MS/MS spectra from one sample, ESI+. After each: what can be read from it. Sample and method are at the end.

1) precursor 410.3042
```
206.1535 = 100 <C13H20NO+>,
410.3042 = 88 <C27H40NO2+ precursor>,
81.0697 = 39 <C6H9+>,
392.2937 = 38 <C27H38NO+ (H2O lost)>,
69.0698 = 24 <C5H9+>,
72.0807 = 17 <C4H10N+>,
187.1477 = 12 <C14H19+>,
393.3074 = 10,
207.1568 = 9,
83.0853 = 9 <C6H11+>,
107.0853 = 8 <C8H11+>,
300.1953 = 8 <C19H26NO2+>,
119.0853 = 8 <C9H11+>,
191.1063 = 8 <C12H15O2+>
```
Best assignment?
The ion is C27H40NO2+. Confidence 0.93. RT = 488 s

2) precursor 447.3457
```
429.3365 = 100 <C28H45O3+ (H2O lost)>,
411.3253 = 75 <C28H43O2+ (2 H2O lost)>,
95.0853 = 61 <C7H11+>,
145.1010 = 48 <C11H13+>,
81.0698 = 47 <C6H9+>,
69.0698 = 45 <C5H9+>,
133.1010 = 41 <C10H13+>,
109.1010 = 36 <C8H13+>,
387.3248 = 34 <C26H43O2+ (C2H4O2 lost)>,
57.0700 = 33 <C4H9+>,
123.1167 = 32 <C9H15+>,
447.3486 = 31 <C28H47O4+ precursor>,
97.1011 = 31 <C7H13+>,
83.0853 = 29 <C6H11+>
```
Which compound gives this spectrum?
The ion is C28H47O4+. Confidence 1.00. RT = 481 s

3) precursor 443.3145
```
443.3144 = 100 <C28H43O4+ precursor>,
69.0698 = 94 <C5H9+>,
83.0853 = 42 <C6H11+>,
425.3037 = 32 <C28H41O3+ (H2O lost)>,
95.0853 = 27 <C7H11+>,
415.3192 = 23,
303.2310 = 23,
407.2943 = 21 <C28H39O2+ (2 H2O lost)>,
57.0700 = 21 <C4H9+>,
397.3090 = 20,
81.0698 = 19 <C6H9+>,
109.1010 = 18 <C8H13+>,
107.0854 = 17 <C8H11+>,
93.0697 = 15 <C7H9+>
```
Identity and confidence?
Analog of Ergosterol peroxide (CC(C)C(C)C=CC(C)C1CCC2C1(C)CCC1C23C=CC2(CC(O)CCC12C)OO3); mass difference +13.9793, +O -H2. Likely C28H42O4, observed as [M+H]+. Treat the relationship as a lead only. RT = 496 s

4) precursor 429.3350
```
69.0698 = 100 <C5H9+>,
83.0853 = 34 <C6H11+>,
214.1068 = 23,
412.2827 = 22,
411.3246 = 20 <C28H43O2+ (H2O lost)>,
57.0700 = 19 <C4H9+>,
125.1322 = 19 <C9H17+>,
393.3140 = 14 <C28H41O+ (2 H2O lost)>,
95.0853 = 11 <C7H11+>,
145.1009 = 11 <C11H13+>,
133.1009 = 11 <C10H13+>,
81.0697 = 11 <C6H9+>,
107.0852 = 11 <C8H11+>,
147.1165 = 10 <C11H15+>
```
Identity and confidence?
The ion is C28H45O3+. Confidence 1.00. RT = 485 s

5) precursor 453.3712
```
435.3619 = 100 <C31H47O+ (H2O lost)>,
323.2725 = 53 <C24H35+>,
453.3719 = 48 <C31H49O2+ precursor>,
69.0699 = 37 <C5H9+>,
95.0854 = 32 <C7H11+>,
121.1010 = 30,
135.1166 = 30 <C10H15+>,
97.0646 = 28 <C6H9O+>,
123.1165 = 26 <C9H15+>,
201.1634 = 22 <C15H21+>,
187.1478 = 22 <C14H19+>,
436.3643 = 21,
109.1011 = 20 <C8H13+>,
107.0854 = 20 <C8H11+>
```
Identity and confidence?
The ion is C31H49O2+. Confidence 1.00. RT = 455 s

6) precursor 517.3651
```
149.0740 = 100 <C5H13N2OS+>,
387.3029 = 99 <C21H43N2O2S+>,
310.2731 = 90 <C19H36NO2+>,
499.3552 = 52 <C27H51N2O4S+ (H2O lost)>,
239.2363 = 22 <C16H31O+>,
132.0475 = 22 <C5H10NOS+>,
261.1264 = 22,
69.0699 = 19 <C5H9+>,
72.0442 = 17 <C3H6NO+>,
102.0372 = 17 <C4H8NS+>,
131.0635 = 17 <C5H11N2S+>,
95.0853 = 14 <C7H11+>,
388.3059 = 13,
57.0701 = 12 <C4H9+>
```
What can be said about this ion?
Ion C27H53N2O5S+, likely [M+H]+ of C27H52N2O5S; structure open. Class: Fatty Acyls. Confidence 0.98. RT = 488 s.
Structure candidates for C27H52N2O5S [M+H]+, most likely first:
- CCCCCCCCCCCCCCCC(=O)SCCNC(=O)CCNC(=O)C(O)C(C)(C)CO (in silico), p=14%
- CC(C)CCCCCCCCCCCCC(=O)SCCNC(=O)CCNC(=O)C(O)C(C)(C)CO (in silico), p=3%
- something else, p=83%

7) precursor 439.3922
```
241.1945 = 100 <C18H25+>,
109.1010 = 76 <C8H13+>,
123.1165 = 68 <C9H15+>,
229.1945 = 66 <C17H25+>,
95.0853 = 65 <C7H11+>,
259.2050 = 57 <C18H27O+>,
439.3917 = 54 <C31H51O+ precursor>,
69.0698 = 52 <C5H9+>,
399.3248 = 41,
81.0697 = 41 <C6H9+>,
137.1323 = 37 <C10H17+>,
83.0853 = 32 <C6H11+>,
215.1791 = 31 <C16H23+>,
135.1166 = 29 <C10H15+>
```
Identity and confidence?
The ion is C31H51O+. Confidence 1.00. RT = 499 s

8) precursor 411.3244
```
69.0698 = 100 <C5H9+>,
83.0853 = 28 <C6H11+>,
411.3238 = 27 <C28H43O2+ precursor>,
214.1068 = 20,
57.0700 = 17 <C4H9+>,
393.3137 = 16 <C28H41O+ (H2O lost)>,
182.1172 = 14,
95.0853 = 11 <C7H11+>,
147.1164 = 10 <C11H15+>,
125.1322 = 10 <C9H17+>,
81.0697 = 10 <C6H9+>,
109.1009 = 9 <C8H13+>,
107.0853 = 9 <C8H11+>,
269.1891 = 9 <C19H25O+>
```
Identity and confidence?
Ion C28H43O2+, likely [M+H]+ of C28H42O2; structure open. Class: Steroids and steroid derivatives. Confidence 0.78. RT = 476 s.
Structure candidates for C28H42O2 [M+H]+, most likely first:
- cyathisterone, CC(C)C(C)C=CC(C)C1CCC2C3=CC(=O)C4CC(=O)CCC4(C)C3CCC21C, p=8%
- CC(C)C(C)C=CC(C)C1CCC2C3=CC=C4CC(O)CCC4(C)C3C(=O)CC21C, p=4%
- something else, p=88%

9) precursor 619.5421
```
109.1009 = 100 <C8H13+>,
95.0853 = 97 <C7H11+>,
121.1009 = 85,
135.1165 = 70 <C10H15+>,
81.0697 = 68 <C6H9+>,
149.1321 = 59 <C11H17+>,
107.0853 = 55 <C8H11+>,
123.1165 = 54 <C9H15+>,
163.1477 = 48 <C12H19+>,
161.1321 = 42 <C12H17+>,
93.0697 = 41 <C7H9+>,
133.1009 = 40 <C10H13+>,
147.1164 = 39 <C11H15+>,
119.0853 = 36 <C9H11+>
```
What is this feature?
Precursor ion composition C43H71O2+; no structure assigned. RT = 485 s

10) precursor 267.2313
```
95.0853 = 100 <C7H11+>,
83.0853 = 97 <C6H11+>,
231.2101 = 95 <C17H27+ (2 H2O lost)>,
69.0698 = 90 <C5H9+>,
97.1010 = 87 <C7H13+>,
81.0697 = 85 <C6H9+>,
249.2205 = 75 <C17H29O+ (H2O lost)>,
109.1009 = 63 <C8H13+>,
57.0700 = 52 <C4H9+>,
133.1010 = 48 <C10H13+>,
207.2104 = 48 <C15H27+ (C2H4O2 lost)>,
249.1637 = 40,
111.1165 = 38 <C8H15+>,
136.0615 = 37
```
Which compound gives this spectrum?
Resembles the [M+H]+ spectrum of FA 18:2 (m/z 281.2475); the precursor differs by -CH2. So [M+H]+ of C17H30O2. Suggests one CH2 fewer (demethylated form or lower homolog). The formula is firmer than the structure. RT = 475 s

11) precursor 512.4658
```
512.4662 = 100 <C31H62NO4+ precursor>,
368.3512 = 79 <C23H46NO2+>,
311.2936 = 39 <C20H39O2+>,
73.0283 = 30 <C3H5O2+>,
102.0912 = 20 <C5H12NO+>,
369.3545 = 9,
62.0601 = 9 <C2H8NO+>,
123.1165 = 8 <C9H15+>,
85.0646 = 8 <C5H9O+>,
129.0907 = 7 <C7H13O2+>,
328.3197 = 7 <C20H42NO2+>,
59.0492 = 5 <C3H7O+>,
81.0697 = 5 <C6H9+>,
84.0806 = 5 <C5H10N+>
```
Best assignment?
The ion is C31H62NO4+. Class: Fatty Acyls. Confidence 0.97. RT = 482 s

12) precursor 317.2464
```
317.2467 = 100 <C21H33O2+ precursor>,
69.0698 = 84 <C5H9+>,
83.0853 = 21 <C6H11+>,
187.1477 = 17 <C14H19+>,
201.1634 = 16 <C15H21+>,
145.1008 = 15 <C11H13+>,
57.0701 = 15 <C4H9+>,
193.1219 = 14 <C12H17O2+>,
95.0853 = 14 <C7H11+>,
109.1010 = 12 <C8H13+>,
191.1063 = 11 <C12H15O2+>,
107.0853 = 11 <C8H11+>,
133.1010 = 9 <C10H13+>,
147.1164 = 8 <C11H15+>
```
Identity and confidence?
Ion C21H33O2+, likely [M+H]+ of C21H32O2; structure open. Confidence 0.81. RT = 493 s

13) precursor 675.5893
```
95.0853 = 100 <C7H11+>,
109.1010 = 89 <C8H13+>,
81.0697 = 86 <C6H9+>,
149.1322 = 64 <C11H17+>,
121.1009 = 62,
123.1165 = 54 <C9H15+>,
135.1166 = 54 <C10H15+>,
163.1477 = 47 <C12H19+>,
107.0853 = 42 <C8H11+>,
161.1321 = 32 <C12H17+>,
93.0697 = 29 <C7H9+>,
137.1322 = 27 <C10H17+>,
147.1165 = 26 <C11H15+>,
177.1634 = 26 <C13H21+>
```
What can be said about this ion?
Level 3: related to DG 36:2, with +C4H6 (+54.0470 Da). Formula C43H78O5, [M+H]+. The formula is firmer than the structure. RT = 500 s

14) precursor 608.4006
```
194.1172 = 100 <C11H16NO2+>,
309.2780 = 92,
453.3060 = 76 <C23H41N4O5+>,
481.3008 = 65 <C24H41N4O6+>,
114.0547 = 51 <C5H8NO2+>,
608.4005 = 43 <C31H54N5O7+ precursor>,
157.0968 = 39 <C7H13N2O2+>,
58.0653 = 22 <C3H8N+>,
100.1118 = 21,
271.1649 = 18 <C13H23N2O4+>,
175.1073 = 15 <C7H15N2O3+>,
213.1595 = 15 <C11H21N2O2+>,
368.2541 = 13 <C19H34N3O4+>,
340.2219 = 12 <C17H30N3O4+>
```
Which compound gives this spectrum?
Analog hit: 3-L-Valinedestruxin B | CCC(C)C1NC(=O)C2CCCN2C(=O)C(CC(C)C)OC(=O)CCNC(=O)C(C)N(C)C(=O)C(C(C)C)NC1=O | [M+H]+ | delta +28.0313 | +C2H4. Likely C31H53N5O7, observed as [M+H]+. The formula is firmer than the structure. RT = 511 s

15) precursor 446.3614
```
69.0698 = 100 <C5H9+>,
83.0853 = 35 <C6H11+>,
411.3248 = 26 <C28H43O2+ (H2O + NH3 lost)>,
125.1322 = 26 <C9H17+>,
57.0701 = 20 <C4H9+>,
393.3139 = 16 <C28H41O+ (2 H2O + NH3 lost)>,
383.3299 = 13 <C27H43O+ (CH5NO2 lost)>,
81.0698 = 12 <C6H9+>,
133.1009 = 12 <C10H13+>,
283.2414 = 12 <C21H31+>,
147.1166 = 11 <C11H15+>,
145.1008 = 11 <C11H13+>,
213.1634 = 11 <C16H21+>,
95.0854 = 10 <C7H11+>
```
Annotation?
Ion C28H48NO3+, likely [M+NH4]+ of C28H44O3; structure open. Confidence 0.98. RT = 486 s.
Structure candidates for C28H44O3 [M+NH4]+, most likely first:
- Ergosterol peroxide, CC(C)C(C)C=CC(C)C1CCC2C1(C)CCC1C23C=CC2(CC(O)CCC12C)OO3, p=30%
- something else, p=70%

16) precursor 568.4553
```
368.3511 = 100 <C23H46NO2+>,
568.4554 = 49 <C33H62NO6+ precursor>,
311.2935 = 46 <C20H39O2+>,
123.1165 = 40 <C9H15+>,
102.0911 = 33 <C5H12NO+>,
253.1540 = 18,
184.1328 = 17 <C10H18NO2+>,
86.0962 = 17 <C5H12N+>,
72.0807 = 15 <C4H10N+>,
81.0697 = 15 <C6H9+>,
369.3544 = 13,
271.1647 = 11,
366.2375 = 10,
483.3168 = 10
```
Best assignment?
Ion C33H62NO6+, likely [M+H]+ of C33H61NO6; structure open. Class: Fatty Acyls. Confidence 0.91. RT = 499 s.
Structure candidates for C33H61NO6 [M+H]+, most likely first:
- CCCCCCCCCCCCCCCCCC(=O)OCCN1C(C)(C)CC(OC(=O)CCC(=O)O)CC1(C)C (in silico), p=22%
- something else, p=78%

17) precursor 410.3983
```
62.0601 = 100 <C2H8NO+>,
311.2936 = 76 <C20H39O2+ (C6H13N lost)>,
410.3976 = 64 <C26H52NO2+ precursor>,
328.3201 = 52 <C20H42NO2+ (C6H10 lost)>,
69.0698 = 30 <C5H9+>,
83.0853 = 24 <C6H11+>,
55.0545 = 18 <C4H7+>,
57.0700 = 11 <C4H9+>,
312.2971 = 10,
81.0697 = 9 <C6H9+>,
95.0854 = 9 <C7H11+>,
392.2982 = 9,
109.1010 = 7 <C8H13+>,
329.3233 = 7
```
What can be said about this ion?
N-acylethanolamine; NAE 24:1; C26H51NO2; [M+H]+. Double-bond position and branching are not determined. RT = 504 s

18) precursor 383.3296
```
69.0698 = 100 <C5H9+>,
383.3298 = 59 <C27H43O+ precursor>,
83.0854 = 32 <C6H11+>,
133.1009 = 30 <C10H13+>,
365.3193 = 28 <C27H41+ (H2O lost)>,
163.1114 = 23 <C11H15O+>,
145.1009 = 23 <C11H13+>,
151.1114 = 22 <C10H15O+>,
57.0701 = 22 <C4H9+>,
149.1322 = 22 <C11H17+>,
257.1895 = 21 <C18H25O+>,
125.1322 = 18 <C9H17+>,
239.1789 = 17 <C18H23+>,
147.1165 = 16 <C11H15+>
```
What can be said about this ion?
The ion is C27H43O+. Confidence 1.00. RT = 487 s

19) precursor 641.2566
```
407.1478 = 100 <C24H23O6+>,
521.2164 = 92 <C30H33O8+>,
69.0698 = 84 <C5H9+>,
85.0646 = 83 <C5H9O+>,
503.2057 = 81 <C30H31O7+>,
293.0805 = 75 <C18H13O4+>,
389.1360 = 61 <C24H21O5+>,
475.2103 = 42 <C29H31O6+>,
365.1378 = 41 <C22H21O5+>,
361.1427 = 39 <C23H21O4+>,
379.1527 = 38 <C23H23O5+>,
581.2369 = 36 <C32H37O10+ (C2H4O2 lost)>,
461.1987 = 33,
485.1948 = 33
```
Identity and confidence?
Ion C34H41O12+, likely [M+H]+ of C34H40O12; structure open. Confidence 0.93. RT = 464 s.
Structure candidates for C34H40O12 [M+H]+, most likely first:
- Cochliodone J, CC(=O)OC1(C)C(=O)C2=C(CC3(CCCC(C)O3)OC2)C(=C2C(=O)C(C)(OC(C)=O)C(=O)C3=C2CC2(CCCC(C)O2)OC3)C1=O, p=35%
- CC(=O)OC1(C)C(=O)C2=COC(CCCC(C)O)=CC2=C(C2=C3CC4(CCCC(C)O4)OC=C3C(O)C(C)(OC(C)=O)C2=O)C1=O (in silico), p=3%
- something else, p=62%

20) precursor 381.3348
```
95.0853 = 100 <C7H11+>,
81.0697 = 94 <C6H9+>,
109.1010 = 55 <C8H13+>,
69.0698 = 45 <C5H9+>,
132.0805 = 42,
363.3253 = 41 <C24H43O2+ (H2O lost)>,
83.0853 = 40 <C6H11+>,
351.1115 = 33,
323.1169 = 31,
249.0653 = 29,
91.0540 = 29 <C7H7+>,
97.1009 = 28 <C7H13+>,
107.0853 = 26 <C8H11+>,
121.1009 = 25
```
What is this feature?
The ion is C24H45O3+. Confidence 0.99. RT = 499 s

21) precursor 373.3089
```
373.3094 = 100 <C25H41O2+ precursor>,
69.0698 = 43 <C5H9+>,
83.0853 = 35 <C6H11+>,
355.2986 = 13 <C25H39O+ (H2O lost)>,
107.0853 = 12 <C8H11+>,
95.0853 = 11 <C7H11+>,
121.1009 = 10,
161.1322 = 10 <C12H17+>,
57.0700 = 9 <C4H9+>,
109.1010 = 9 <C8H13+>,
231.1739 = 8 <C16H23O+>,
187.1479 = 8 <C14H19+>,
81.0697 = 8 <C6H9+>,
135.1165 = 7 <C10H15+>
```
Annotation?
The ion is C25H41O2+. Confidence 0.97. RT = 496 s

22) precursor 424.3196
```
220.1691 = 100 <C14H22NO+>,
424.3207 = 68 <C28H42NO2+ precursor>,
81.0697 = 39 <C6H9+>,
406.3094 = 29 <C28H40NO+ (H2O lost)>,
234.1847 = 20 <C15H24NO+>,
86.0962 = 15 <C5H12N+>,
187.1477 = 12 <C14H19+>,
221.1725 = 9,
314.2107 = 7 <C20H28NO2+>,
107.0853 = 6 <C8H11+>,
173.1321 = 6 <C13H17+>,
121.1009 = 6,
407.3127 = 6,
119.0853 = 6 <C9H11+>
```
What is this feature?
The ion is C28H42NO2+. Confidence 0.93. RT = 507 s

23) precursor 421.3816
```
421.3824 = 100 <C31H49+ precursor>,
95.0854 = 42 <C7H11+>,
81.0697 = 35 <C6H9+>,
109.1010 = 32 <C8H13+>,
121.1010 = 24,
149.1322 = 23 <C11H17+>,
107.0854 = 21 <C8H11+>,
135.1166 = 20 <C10H15+>,
123.1166 = 19 <C9H15+>,
163.1477 = 16 <C12H19+>,
147.1165 = 15 <C11H15+>,
161.1321 = 15 <C12H17+>,
175.1478 = 14 <C13H19+>,
69.0698 = 14 <C5H9+>
```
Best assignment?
The ion is C31H49+. Confidence 0.91. RT = 507 s

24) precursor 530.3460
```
133.1009 = 100 <C10H13+>,
149.0958 = 23 <C10H13O+>,
189.1117 = 21 <C9H17O4+>,
171.1012 = 20 <C9H15O3+>,
85.0646 = 10 <C5H9O+>,
153.0906 = 8 <C9H13O2+>,
111.0802 = 7 <C7H11O+>,
127.0751 = 6 <C7H11O2+>,
91.0540 = 5 <C7H7+>,
134.1043 = 5,
485.2885 = 4 <C29H41O6+ (C2H7N lost)>,
57.0700 = 4 <C4H9+>,
337.1997 = 4,
147.0801 = 4
```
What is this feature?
The ion is C31H48NO6+. Class: Benzene and substituted derivatives. Confidence 0.97. RT = 458 s

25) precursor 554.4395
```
340.3200 = 100 <C21H42NO2+>,
283.2625 = 44 <C18H35O2+>,
554.4403 = 40 <C32H60NO6+ precursor>,
123.1165 = 35 <C9H15+>,
102.0911 = 30 <C5H12NO+>,
239.1385 = 17,
86.0962 = 17 <C5H12N+>,
370.2325 = 15,
170.1171 = 15 <C9H16NO2+>,
352.2220 = 14,
257.1490 = 14,
81.0697 = 12 <C6H9+>,
58.0653 = 12 <C3H8N+>,
469.3012 = 11
```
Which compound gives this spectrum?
The ion is C32H60NO6+. Class: Fatty Acyls. Confidence 0.96. RT = 478 s

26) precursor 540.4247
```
340.3200 = 100 <C21H42NO2+>,
540.4250 = 53 <C31H58NO6+ precursor>,
283.2625 = 45 <C18H35O2+>,
123.1165 = 36 <C9H15+>,
102.0912 = 27 <C5H12NO+>,
81.0697 = 12 <C6H9+>,
341.3235 = 10,
84.0806 = 6 <C5H10N+>,
62.0602 = 5 <C2H8NO+>,
284.2662 = 4,
366.3353 = 4 <C23H44NO2+>,
95.0853 = 3,
57.0701 = 3,
300.2882 = 2
```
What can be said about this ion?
The ion is C31H58NO6+. Class: Fatty Acyls. Confidence 0.99. RT = 459 s

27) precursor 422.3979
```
340.3198 = 100 <C21H42NO2+ (C6H10 lost)>,
283.2623 = 31 <C18H35O2+>,
102.0911 = 23 <C5H12NO+>,
341.3232 = 14,
422.3977 = 11 <C27H52NO2+ precursor>,
84.0806 = 4 <C5H10N+>,
284.2659 = 4,
95.0853 = 1,
69.0698 = 1,
123.1165 = 1,
81.0696 = 1,
109.1008 = 1
```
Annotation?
The ion is C27H52NO2+. Confidence 0.96. RT = 476 s

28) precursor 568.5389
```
170.1535 = 100 <C10H20NO+>,
568.5385 = 82 <C34H70N3O3+ precursor>,
368.3510 = 15 <C23H46NO2+>,
311.2935 = 7 <C20H39O2+>,
123.1165 = 6 <C9H15+>,
102.0912 = 5 <C5H12NO+>,
171.1571 = 5,
382.3672 = 5 <C24H48NO2+>,
184.1692 = 4,
113.0958 = 4,
72.0806 = 4,
551.5146 = 3,
369.3542 = 2,
550.5305 = 2
```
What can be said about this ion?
Formula only (level 4): C34H69N3O3, [M+H]+. RT = 511 s

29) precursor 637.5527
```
109.1009 = 100 <C8H13+>,
95.0853 = 95 <C7H11+>,
121.1009 = 81,
135.1165 = 75 <C10H15+>,
81.0697 = 66 <C6H9+>,
149.1322 = 64 <C11H17+>,
107.0853 = 56 <C8H11+>,
163.1476 = 52 <C12H19+>,
123.1165 = 50 <C9H15+>,
161.1320 = 43 <C12H17+>,
147.1164 = 41 <C11H15+>,
133.1009 = 41 <C10H13+>,
189.1634 = 39 <C14H21+>,
153.1269 = 37 <C10H17O+>
```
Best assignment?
Formula only (level 4): C43H72O3, [M+H]+. RT = 476 s

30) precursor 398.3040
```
220.1691 = 100 <C14H22NO+>,
398.3052 = 26 <C26H40NO2+ precursor>,
355.2973 = 18,
203.1426 = 12 <C14H19O+>,
354.3149 = 12 <C25H40N+ (CO2 lost)>,
119.0853 = 9 <C9H11+>,
137.1322 = 9 <C10H17+>,
221.1725 = 9,
285.2205 = 9 <C20H29O+>,
95.0853 = 8 <C7H11+>,
133.1009 = 6 <C10H13+>,
135.1166 = 6 <C10H15+>,
189.1634 = 5 <C14H21+>,
86.0962 = 5 <C5H12N+>
```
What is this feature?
Ion formula probably C26H40NO2+. Confidence 0.71. RT = 492 s

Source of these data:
Organism: Alternaria
Mass spectrometer: Q Exactive
Method: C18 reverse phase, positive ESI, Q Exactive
Time: 3 weeks
Material: fungal culture extract
Extract: ethyl acetate
Dataset: Chemical and Genetic Fungal Diversity
Tags: LCMS, ALTERNARIA
